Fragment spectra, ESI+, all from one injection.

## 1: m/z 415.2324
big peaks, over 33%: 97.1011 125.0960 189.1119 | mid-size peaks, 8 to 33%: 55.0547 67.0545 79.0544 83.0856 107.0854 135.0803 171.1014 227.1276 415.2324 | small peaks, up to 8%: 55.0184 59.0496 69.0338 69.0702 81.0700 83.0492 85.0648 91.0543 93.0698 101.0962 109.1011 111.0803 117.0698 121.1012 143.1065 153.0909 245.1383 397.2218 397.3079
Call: Composition C21H35O8+; not identified further. Confidence 0.94. Retention time: 4.6 min.
Fragment ions: 55.0547 C4H7+ | 67.0545 C5H7+ | 69.0338 C4H5O+ | 69.0702 C5H9+ | 79.0544 C6H7+ | 81.0700 C6H9+ | 83.0856 C6H11+ | 93.0698 C7H9+ | 97.1011 C7H13+ | 107.0854 C8H11+ | 125.0960 C8H13O+ | 135.0803 C9H11O+ | 143.1065 C8H15O2+ | 153.0909 C9H13O2+ | 171.1014 C9H15O3+ | 189.1119 C9H17O4+ | 227.1276 C12H19O4+ | 397.2218 C21H33O7+ | 415.2324 precursor

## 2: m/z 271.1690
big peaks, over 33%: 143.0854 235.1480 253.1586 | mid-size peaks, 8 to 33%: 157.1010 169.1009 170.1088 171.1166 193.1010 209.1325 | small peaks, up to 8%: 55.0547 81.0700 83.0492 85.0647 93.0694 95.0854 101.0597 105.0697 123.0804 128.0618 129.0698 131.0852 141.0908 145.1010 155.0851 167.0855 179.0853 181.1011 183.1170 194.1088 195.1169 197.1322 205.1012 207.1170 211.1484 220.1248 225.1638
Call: Composition C18H23O2+; not identified further. Confidence 0.99. Retention time: 4.6 min.
Fragment ions: 55.0547 C4H7+ | 81.0700 C6H9+ | 85.0647 C5H9O+ | 95.0854 C7H11+ | 101.0597 C5H9O2+ | 123.0804 C8H11O+ | 143.0854 C11H11+ | 145.1010 C11H13+ | 155.0851 C12H11+ | 157.1010 C12H13+ | 169.1009 C13H13+ | 170.1088 C13H14+• | 171.1166 C13H15+ | 183.1170 C14H15+ | 193.1010 C15H13+ | 197.1322 C15H17+ | 207.1170 C16H15+ | 209.1325 C16H17+ | 211.1484 C16H19+ | 225.1638 C17H21+ | 235.1480 C18H19+ | 253.1586 C18H21O+

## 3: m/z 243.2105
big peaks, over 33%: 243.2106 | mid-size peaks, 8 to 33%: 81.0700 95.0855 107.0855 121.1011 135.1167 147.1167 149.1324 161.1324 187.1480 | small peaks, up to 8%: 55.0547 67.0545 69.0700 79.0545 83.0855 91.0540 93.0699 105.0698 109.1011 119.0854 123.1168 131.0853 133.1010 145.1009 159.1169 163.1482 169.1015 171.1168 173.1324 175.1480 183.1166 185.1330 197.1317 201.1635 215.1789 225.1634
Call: Composition C18H27+; not identified further. Confidence 1.00. Retention time: 4.8 min.
Fragment ions: 55.0547 C4H7+ | 67.0545 C5H7+ | 69.0700 C5H9+ | 79.0545 C6H7+ | 81.0700 C6H9+ | 83.0855 C6H11+ | 91.0540 C7H7+ | 93.0699 C7H9+ | 95.0855 C7H11+ | 105.0698 C8H9+ | 107.0855 C8H11+ | 109.1011 C8H13+ | 119.0854 C9H11+ | 121.1011 C9H13+ | 123.1168 C9H15+ | 131.0853 C10H11+ | 133.1010 C10H13+ | 135.1167 C10H15+ | 145.1009 C11H13+ | 147.1167 C11H15+ | 149.1324 C11H17+ | 159.1169 C12H15+ | 161.1324 C12H17+ | 163.1482 C12H19+ | 171.1168 C13H15+ | 173.1324 C13H17+ | 175.1480 C13H19+ | 185.1330 C14H17+ | 187.1480 C14H19+ | 201.1635 C15H21+ | 215.1789 C16H23+ | 243.2106 precursor

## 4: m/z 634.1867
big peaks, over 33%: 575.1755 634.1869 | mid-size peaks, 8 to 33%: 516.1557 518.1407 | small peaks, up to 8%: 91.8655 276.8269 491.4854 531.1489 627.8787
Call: Unknown. Retention time: 4.6 min.

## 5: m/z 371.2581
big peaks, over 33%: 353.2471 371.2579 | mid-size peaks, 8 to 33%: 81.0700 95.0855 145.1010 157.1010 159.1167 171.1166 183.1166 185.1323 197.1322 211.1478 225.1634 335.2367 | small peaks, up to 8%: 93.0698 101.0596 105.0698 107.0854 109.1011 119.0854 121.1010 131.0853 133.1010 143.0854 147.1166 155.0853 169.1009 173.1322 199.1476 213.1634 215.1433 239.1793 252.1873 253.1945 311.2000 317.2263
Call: Composition C24H35O3+; not identified further. Likely class: Steroids and steroid derivatives. Confidence 1.00. Retention time: 4.8 min.
Fragment ions: 81.0700 C6H9+ | 93.0698 C7H9+ | 95.0855 C7H11+ | 101.0596 C5H9O2+ | 105.0698 C8H9+ | 107.0854 C8H11+ | 109.1011 C8H13+ | 119.0854 C9H11+ | 121.1010 C9H13+ | 131.0853 C10H11+ | 133.1010 C10H13+ | 143.0854 C11H11+ | 145.1010 C11H13+ | 147.1166 C11H15+ | 155.0853 C12H11+ | 157.1010 C12H13+ | 159.1167 C12H15+ | 169.1009 C13H13+ | 171.1166 C13H15+ | 173.1322 C13H17+ | 183.1166 C14H15+ | 185.1323 C14H17+ | 197.1322 C15H17+ | 199.1476 C15H19+ | 211.1478 C16H19+ | 213.1634 C16H21+ | 215.1433 C15H19O+ | 225.1634 C17H21+ | 239.1793 C18H23+ | 252.1873 C19H24+• | 253.1945 C19H25+ | 311.2000 C21H27O2+ | 317.2263 C24H29+ | 335.2367 C24H31O+ | 353.2471 C24H33O2+ | 371.2579 precursor

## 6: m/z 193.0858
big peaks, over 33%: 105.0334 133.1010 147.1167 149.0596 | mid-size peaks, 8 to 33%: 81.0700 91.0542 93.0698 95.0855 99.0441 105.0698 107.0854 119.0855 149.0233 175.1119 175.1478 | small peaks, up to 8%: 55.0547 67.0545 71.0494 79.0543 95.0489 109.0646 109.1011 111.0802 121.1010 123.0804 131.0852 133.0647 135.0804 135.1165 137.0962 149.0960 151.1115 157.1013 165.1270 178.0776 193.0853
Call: Composition C11H13O3+; not identified further. Confidence 0.99. Retention time: 4.9 min.
Fragment ions: 55.0547 C4H7+ | 67.0545 C5H7+ | 71.0494 C4H7O+ | 79.0543 C6H7+ | 81.0700 C6H9+ | 91.0542 C7H7+ | 93.0698 C7H9+ | 95.0489 C6H7O+ | 95.0855 C7H11+ | 99.0441 C5H7O2+ | 105.0334 C7H5O+ | 105.0698 C8H9+ | 107.0854 C8H11+ | 109.0646 C7H9O+ | 109.1011 C8H13+ | 111.0802 C7H11O+ | 119.0855 C9H11+ | 121.1010 C9H13+ | 123.0804 C8H11O+ | 131.0852 C10H11+ | 133.0647 C9H9O+ | 135.0804 C9H11O+ | 137.0962 C9H13O+ | 149.0233 C8H5O3+ | 149.0596 C9H9O2+ | 149.0960 C10H13O+ | 193.0853 precursor

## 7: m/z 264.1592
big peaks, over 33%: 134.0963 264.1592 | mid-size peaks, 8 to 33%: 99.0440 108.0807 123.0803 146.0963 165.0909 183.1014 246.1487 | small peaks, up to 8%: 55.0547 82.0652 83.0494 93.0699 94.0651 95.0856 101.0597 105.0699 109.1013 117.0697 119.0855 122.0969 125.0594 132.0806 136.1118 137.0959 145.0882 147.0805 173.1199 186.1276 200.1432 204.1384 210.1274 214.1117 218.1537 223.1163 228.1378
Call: Composition C15H22NO3+; not identified further. Confidence 0.99. Retention time: 4.7 min.
Fragment ions: 55.0547 C4H7+ | 82.0652 C5H8N+ | 93.0699 C7H9+ | 94.0651 C6H8N+ | 95.0856 C7H11+ | 99.0440 C5H7O2+ | 101.0597 C5H9O2+ | 108.0807 C7H10N+ | 119.0855 C9H11+ | 123.0803 C8H11O+ | 125.0594 C7H9O2+ | 134.0963 C9H12N+ | 136.1118 C9H14N+ | 137.0959 C9H13O+ | 146.0963 C10H12N+ | 147.0805 C10H11O+ | 165.0909 C10H13O2+ | 183.1014 C10H15O3+ | 186.1276 C13H16N+ | 228.1378 C15H18NO+ | 246.1487 C15H20NO2+ | 264.1592 precursor

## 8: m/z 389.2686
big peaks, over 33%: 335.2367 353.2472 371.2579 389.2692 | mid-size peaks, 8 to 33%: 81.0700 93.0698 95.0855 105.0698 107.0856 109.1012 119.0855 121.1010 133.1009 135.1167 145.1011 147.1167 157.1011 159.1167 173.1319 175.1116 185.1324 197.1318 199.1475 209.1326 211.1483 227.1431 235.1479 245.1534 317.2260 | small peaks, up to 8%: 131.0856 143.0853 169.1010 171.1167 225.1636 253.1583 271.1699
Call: Composition C24H37O4+; not identified further. Likely class: Steroids and steroid derivatives. Confidence 1.00. Retention time: 4.6 min.
Fragment ions: 81.0700 C6H9+ | 93.0698 C7H9+ | 95.0855 C7H11+ | 105.0698 C8H9+ | 107.0856 C8H11+ | 109.1012 C8H13+ | 119.0855 C9H11+ | 121.1010 C9H13+ | 131.0856 C10H11+ | 133.1009 C10H13+ | 135.1167 C10H15+ | 143.0853 C11H11+ | 145.1011 C11H13+ | 147.1167 C11H15+ | 157.1011 C12H13+ | 159.1167 C12H15+ | 169.1010 C13H13+ | 171.1167 C13H15+ | 173.1319 C13H17+ | 175.1116 C12H15O+ | 185.1324 C14H17+ | 197.1318 C15H17+ | 199.1475 C15H19+ | 209.1326 C16H17+ | 211.1483 C16H19+ | 225.1636 C17H21+ | 227.1431 C16H19O+ | 245.1534 C16H21O2+ | 271.1699 C18H23O2+ | 317.2260 C24H29+ | 335.2367 C24H31O+ | 353.2472 C24H33O2+ | 371.2579 C24H35O3+ | 389.2692 precursor

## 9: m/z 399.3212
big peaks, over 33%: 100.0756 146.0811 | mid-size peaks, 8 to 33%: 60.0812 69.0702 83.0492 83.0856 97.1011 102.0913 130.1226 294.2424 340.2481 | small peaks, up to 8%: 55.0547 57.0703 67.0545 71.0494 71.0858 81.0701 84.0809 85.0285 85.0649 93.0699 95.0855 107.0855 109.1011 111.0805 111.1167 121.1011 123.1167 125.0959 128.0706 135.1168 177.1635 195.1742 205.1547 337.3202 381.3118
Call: No confident match or formula. Retention time: 4.8 min.

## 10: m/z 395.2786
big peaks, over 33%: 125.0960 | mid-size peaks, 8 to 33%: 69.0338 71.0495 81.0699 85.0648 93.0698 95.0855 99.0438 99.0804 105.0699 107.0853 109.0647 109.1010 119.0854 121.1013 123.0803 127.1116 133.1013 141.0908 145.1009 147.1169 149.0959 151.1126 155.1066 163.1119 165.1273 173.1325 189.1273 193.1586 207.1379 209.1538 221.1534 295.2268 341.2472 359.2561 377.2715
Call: Composition C23H39O5+; not identified further. Confidence 0.98. Retention time: 4.8 min.
Fragment ions: 69.0338 C4H5O+ | 71.0495 C4H7O+ | 81.0699 C6H9+ | 85.0648 C5H9O+ | 93.0698 C7H9+ | 95.0855 C7H11+ | 99.0438 C5H7O2+ | 99.0804 C6H11O+ | 105.0699 C8H9+ | 107.0853 C8H11+ | 109.0647 C7H9O+ | 109.1010 C8H13+ | 119.0854 C9H11+ | 121.1013 C9H13+ | 123.0803 C8H11O+ | 125.0960 C8H13O+ | 127.1116 C8H15O+ | 133.1013 C10H13+ | 141.0908 C8H13O2+ | 145.1009 C11H13+ | 147.1169 C11H15+ | 149.0959 C10H13O+ | 151.1126 C10H15O+ | 155.1066 C9H15O2+ | 163.1119 C11H15O+ | 165.1273 C11H17O+ | 173.1325 C13H17+ | 189.1273 C13H17O+ | 193.1586 C13H21O+ | 207.1379 C13H19O2+ | 209.1538 C13H21O2+ | 221.1534 C14H21O2+ | 295.2268 C18H31O3+ | 341.2472 C23H33O2+

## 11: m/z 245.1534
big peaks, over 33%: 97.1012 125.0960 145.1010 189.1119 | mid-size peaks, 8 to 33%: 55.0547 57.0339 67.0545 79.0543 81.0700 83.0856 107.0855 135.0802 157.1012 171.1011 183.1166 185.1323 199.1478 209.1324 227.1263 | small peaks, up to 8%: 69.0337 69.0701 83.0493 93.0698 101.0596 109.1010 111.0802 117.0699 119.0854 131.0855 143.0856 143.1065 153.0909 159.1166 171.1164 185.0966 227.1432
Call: Composition C16H21O2+; not identified further. Confidence 0.99. Retention time: 4.6 min.
Fragment ions: 55.0547 C4H7+ | 57.0339 C3H5O+ | 67.0545 C5H7+ | 69.0337 C4H5O+ | 69.0701 C5H9+ | 79.0543 C6H7+ | 81.0700 C6H9+ | 83.0493 C5H7O+ | 83.0856 C6H11+ | 93.0698 C7H9+ | 97.1012 C7H13+ | 101.0596 C5H9O2+ | 107.0855 C8H11+ | 119.0854 C9H11+ | 125.0960 C8H13O+ | 135.0802 C9H11O+ | 143.0856 C11H11+ | 143.1065 C8H15O2+ | 145.1010 C11H13+ | 153.0909 C9H13O2+ | 157.1012 C12H13+ | 171.1164 C13H15+ | 183.1166 C14H15+ | 185.1323 C14H17+ | 199.1478 C15H19+ | 209.1324 C16H17+ | 227.1432 C16H19O+

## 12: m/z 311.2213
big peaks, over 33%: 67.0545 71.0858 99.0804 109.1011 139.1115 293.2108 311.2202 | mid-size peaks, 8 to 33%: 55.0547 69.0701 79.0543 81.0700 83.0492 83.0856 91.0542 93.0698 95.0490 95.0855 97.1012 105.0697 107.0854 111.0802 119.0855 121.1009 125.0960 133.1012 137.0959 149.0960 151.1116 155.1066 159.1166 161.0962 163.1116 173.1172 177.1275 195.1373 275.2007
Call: Composition C18H31O4+; not identified further. Confidence 1.00. Retention time: 4.7 min.
Fragment ions: 55.0547 C4H7+ | 67.0545 C5H7+ | 69.0701 C5H9+ | 71.0858 C5H11+ | 79.0543 C6H7+ | 81.0700 C6H9+ | 83.0492 C5H7O+ | 83.0856 C6H11+ | 91.0542 C7H7+ | 93.0698 C7H9+ | 95.0490 C6H7O+ | 95.0855 C7H11+ | 97.1012 C7H13+ | 99.0804 C6H11O+ | 105.0697 C8H9+ | 107.0854 C8H11+ | 109.1011 C8H13+ | 111.0802 C7H11O+ | 119.0855 C9H11+ | 121.1009 C9H13+ | 125.0960 C8H13O+ | 133.1012 C10H13+ | 137.0959 C9H13O+ | 139.1115 C9H15O+ | 149.0960 C10H13O+ | 151.1116 C10H15O+ | 155.1066 C9H15O2+ | 159.1166 C12H15+ | 161.0962 C11H13O+ | 163.1116 C11H15O+ | 173.1172 C9H17O3+ | 177.1275 C12H17O+ | 195.1373 C12H19O2+ | 275.2007 C18H27O2+ | 293.2108 C18H29O3+ | 311.2202 precursor

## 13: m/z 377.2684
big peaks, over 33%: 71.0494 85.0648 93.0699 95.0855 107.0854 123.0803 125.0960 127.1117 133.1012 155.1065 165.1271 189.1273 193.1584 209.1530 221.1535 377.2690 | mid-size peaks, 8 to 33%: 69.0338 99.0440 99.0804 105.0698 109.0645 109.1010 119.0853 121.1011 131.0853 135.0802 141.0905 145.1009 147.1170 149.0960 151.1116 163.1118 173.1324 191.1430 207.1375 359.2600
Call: Composition C23H37O4+; not identified further. This ion alone may not settle the call. Confidence 0.97. Retention time: 4.8 min.
Fragment ions: 69.0338 C4H5O+ | 71.0494 C4H7O+ | 85.0648 C5H9O+ | 93.0699 C7H9+ | 95.0855 C7H11+ | 99.0440 C5H7O2+ | 99.0804 C6H11O+ | 105.0698 C8H9+ | 107.0854 C8H11+ | 109.0645 C7H9O+ | 109.1010 C8H13+ | 119.0853 C9H11+ | 121.1011 C9H13+ | 123.0803 C8H11O+ | 125.0960 C8H13O+ | 127.1117 C8H15O+ | 131.0853 C10H11+ | 133.1012 C10H13+ | 135.0802 C9H11O+ | 141.0905 C8H13O2+ | 145.1009 C11H13+ | 147.1170 C11H15+ | 149.0960 C10H13O+ | 151.1116 C10H15O+ | 155.1065 C9H15O2+ | 163.1118 C11H15O+ | 165.1271 C11H17O+ | 173.1324 C13H17+ | 189.1273 C13H17O+ | 191.1430 C13H19O+ | 193.1584 C13H21O+ | 207.1375 C13H19O2+ | 209.1530 C13H21O2+ | 221.1535 C14H21O2+ | 377.2690 precursor

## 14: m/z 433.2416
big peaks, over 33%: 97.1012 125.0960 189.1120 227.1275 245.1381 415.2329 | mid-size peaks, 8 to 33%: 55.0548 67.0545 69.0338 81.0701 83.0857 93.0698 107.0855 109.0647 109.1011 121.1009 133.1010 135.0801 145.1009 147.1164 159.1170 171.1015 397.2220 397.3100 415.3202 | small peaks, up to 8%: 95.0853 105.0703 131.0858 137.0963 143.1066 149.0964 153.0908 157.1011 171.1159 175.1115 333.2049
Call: Ion formula probably C21H37O9+. Retention time: 4.7 min.
Fragment ions: 55.0548 C4H7+ | 67.0545 C5H7+ | 69.0338 C4H5O+ | 81.0701 C6H9+ | 83.0857 C6H11+ | 93.0698 C7H9+ | 95.0853 C7H11+ | 97.1012 C7H13+ | 105.0703 C8H9+ | 107.0855 C8H11+ | 109.0647 C7H9O+ | 109.1011 C8H13+ | 121.1009 C9H13+ | 125.0960 C8H13O+ | 131.0858 C10H11+ | 133.1010 C10H13+ | 135.0801 C9H11O+ | 137.0963 C9H13O+ | 143.1066 C8H15O2+ | 145.1009 C11H13+ | 147.1164 C11H15+ | 149.0964 C10H13O+ | 153.0908 C9H13O2+ | 157.1011 C12H13+ | 159.1170 C12H15+ | 171.1015 C9H15O3+ | 171.1159 C13H15+ | 175.1115 C12H15O+ | 189.1120 C9H17O4+ | 227.1275 C12H19O4+ | 245.1381 C12H21O5+ | 333.2049 C20H29O4+ | 397.2220 C21H33O7+ | 415.2329 C21H35O8+

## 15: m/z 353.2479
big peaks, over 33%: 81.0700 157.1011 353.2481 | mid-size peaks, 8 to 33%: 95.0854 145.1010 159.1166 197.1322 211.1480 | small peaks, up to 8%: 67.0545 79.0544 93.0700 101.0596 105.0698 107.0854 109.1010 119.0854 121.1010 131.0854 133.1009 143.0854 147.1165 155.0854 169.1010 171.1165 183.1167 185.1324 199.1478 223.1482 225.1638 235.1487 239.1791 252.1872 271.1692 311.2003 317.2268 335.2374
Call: Composition C24H33O2+; not identified further. Likely class: Steroids and steroid derivatives. Confidence 0.99. Retention time: 4.8 min.
Fragment ions: 67.0545 C5H7+ | 79.0544 C6H7+ | 81.0700 C6H9+ | 93.0700 C7H9+ | 95.0854 C7H11+ | 101.0596 C5H9O2+ | 105.0698 C8H9+ | 107.0854 C8H11+ | 109.1010 C8H13+ | 119.0854 C9H11+ | 121.1010 C9H13+ | 131.0854 C10H11+ | 133.1009 C10H13+ | 143.0854 C11H11+ | 145.1010 C11H13+ | 147.1165 C11H15+ | 155.0854 C12H11+ | 157.1011 C12H13+ | 159.1166 C12H15+ | 169.1010 C13H13+ | 171.1165 C13H15+ | 183.1167 C14H15+ | 185.1324 C14H17+ | 197.1322 C15H17+ | 199.1478 C15H19+ | 211.1480 C16H19+ | 223.1482 C17H19+ | 225.1638 C17H21+ | 235.1487 C18H19+ | 239.1791 C18H23+ | 271.1692 C18H23O2+ | 311.2003 C21H27O2+ | 317.2268 C24H29+ | 335.2374 C24H31O+ | 353.2481 precursor

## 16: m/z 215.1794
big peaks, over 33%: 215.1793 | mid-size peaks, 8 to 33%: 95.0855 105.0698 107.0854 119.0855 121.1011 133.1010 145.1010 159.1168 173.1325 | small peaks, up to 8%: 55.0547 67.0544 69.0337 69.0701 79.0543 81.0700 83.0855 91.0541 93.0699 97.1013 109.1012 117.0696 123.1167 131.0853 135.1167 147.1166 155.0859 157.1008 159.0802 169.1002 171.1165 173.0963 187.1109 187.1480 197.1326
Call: Composition C16H23+; not identified further. Confidence 1.00. Retention time: 4.8 min.
Fragment ions: 55.0547 C4H7+ | 67.0544 C5H7+ | 69.0701 C5H9+ | 79.0543 C6H7+ | 81.0700 C6H9+ | 83.0855 C6H11+ | 91.0541 C7H7+ | 93.0699 C7H9+ | 95.0855 C7H11+ | 97.1013 C7H13+ | 105.0698 C8H9+ | 107.0854 C8H11+ | 109.1012 C8H13+ | 117.0696 C9H9+ | 119.0855 C9H11+ | 121.1011 C9H13+ | 123.1167 C9H15+ | 131.0853 C10H11+ | 133.1010 C10H13+ | 135.1167 C10H15+ | 145.1010 C11H13+ | 147.1166 C11H15+ | 157.1008 C12H13+ | 159.1168 C12H15+ | 171.1165 C13H15+ | 173.1325 C13H17+ | 187.1480 C14H19+ | 215.1793 precursor

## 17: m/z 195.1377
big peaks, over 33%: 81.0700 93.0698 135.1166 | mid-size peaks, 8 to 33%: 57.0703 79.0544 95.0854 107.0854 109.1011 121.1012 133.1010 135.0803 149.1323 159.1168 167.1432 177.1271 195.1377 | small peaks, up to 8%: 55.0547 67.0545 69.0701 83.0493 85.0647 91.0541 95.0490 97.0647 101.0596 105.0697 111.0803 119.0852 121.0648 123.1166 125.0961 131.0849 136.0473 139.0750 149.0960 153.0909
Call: Composition C12H19O2+; not identified further. Confidence 1.00. Retention time: 4.8 min.
Fragment ions: 55.0547 C4H7+ | 57.0703 C4H9+ | 67.0545 C5H7+ | 69.0701 C5H9+ | 79.0544 C6H7+ | 81.0700 C6H9+ | 83.0493 C5H7O+ | 91.0541 C7H7+ | 93.0698 C7H9+ | 95.0854 C7H11+ | 101.0596 C5H9O2+ | 107.0854 C8H11+ | 109.1011 C8H13+ | 111.0803 C7H11O+ | 119.0852 C9H11+ | 121.0648 C8H9O+ | 121.1012 C9H13+ | 125.0961 C8H13O+ | 131.0849 C10H11+ | 133.1010 C10H13+ | 135.0803 C9H11O+ | 135.1166 C10H15+ | 139.0750 C8H11O2+ | 149.1323 C11H17+ | 159.1168 C12H15+ | 167.1432 C11H19O+ | 177.1271 C12H17O+ | 195.1377 precursor

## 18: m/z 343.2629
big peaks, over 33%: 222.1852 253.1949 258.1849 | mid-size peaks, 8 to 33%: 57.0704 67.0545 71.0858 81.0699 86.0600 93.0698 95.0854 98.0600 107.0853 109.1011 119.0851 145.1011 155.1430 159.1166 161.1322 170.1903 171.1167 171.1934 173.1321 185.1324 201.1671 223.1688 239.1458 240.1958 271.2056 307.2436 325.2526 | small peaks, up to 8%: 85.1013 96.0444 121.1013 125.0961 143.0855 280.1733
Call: Composition C23H35O2+; not identified further. Confidence 0.93. Retention time: 4.9 min.
Fragment ions: 57.0704 C4H9+ | 67.0545 C5H7+ | 71.0858 C5H11+ | 81.0699 C6H9+ | 85.1013 C6H13+ | 93.0698 C7H9+ | 95.0854 C7H11+ | 107.0853 C8H11+ | 109.1011 C8H13+ | 119.0851 C9H11+ | 121.1013 C9H13+ | 125.0961 C8H13O+ | 143.0855 C11H11+ | 145.1011 C11H13+ | 155.1430 C10H19O+ | 159.1166 C12H15+ | 161.1322 C12H17+ | 171.1167 C13H15+ | 173.1321 C13H17+ | 185.1324 C14H17+ | 223.1688 C14H23O2+ | 253.1949 C19H25+ | 271.2056 C19H27O+ | 325.2526 C23H33O+

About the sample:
Source given for the study: environmental samples
Acquired on: Q Exactive
This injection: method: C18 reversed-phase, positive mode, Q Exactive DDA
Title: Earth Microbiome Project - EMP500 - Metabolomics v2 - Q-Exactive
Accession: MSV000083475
